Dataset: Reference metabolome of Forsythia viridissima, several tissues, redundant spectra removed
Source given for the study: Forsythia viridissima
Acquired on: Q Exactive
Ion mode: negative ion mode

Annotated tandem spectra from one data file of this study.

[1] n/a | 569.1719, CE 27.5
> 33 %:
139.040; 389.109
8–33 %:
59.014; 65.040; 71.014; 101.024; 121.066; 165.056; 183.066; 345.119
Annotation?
C22H33O17-; most likely C22H34O17 as [M-H]-. No structure assigned. Class: Prenol lipids. (p = 0.97).
Peaks:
  389.109 C16H21O11- loss of C6H12O6
  345.119 C15H21O9-
  183.066 C9H11O4-
  165.056 C9H9O3-
  139.040 C7H7O3-
  121.066 C8H9O-
  101.024 C4H5O3-
  71.014 C3H3O2-
  65.040 C5H5-
  59.014 C2H3O2-

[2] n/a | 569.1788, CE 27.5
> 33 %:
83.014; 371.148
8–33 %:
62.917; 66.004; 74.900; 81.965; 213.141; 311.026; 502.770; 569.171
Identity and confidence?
Not annotated.

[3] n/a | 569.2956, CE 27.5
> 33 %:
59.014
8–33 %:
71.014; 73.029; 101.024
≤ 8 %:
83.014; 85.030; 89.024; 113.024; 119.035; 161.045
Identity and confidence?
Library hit: C=C1C(OC2OC(CO)C(O)C(O)C2O)CC2C(C)(C)C(O)CCC2(C)C1CCC(C)=CCOC(=O)CC(=O)O; C29H46O11; [M-H]-. Isomers are not excluded. Compound class: Prenol lipids.
Peaks:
  161.045 C6H9O5-
  119.035 C4H7O4-
  113.024 C5H5O3-
  101.024 C4H5O3-
  89.024 C3H5O3-
  85.030 C4H5O2-
  83.014 C4H3O2-
  73.029 C3H5O2-
  71.014 C3H3O2-
  59.014 C2H3O2-
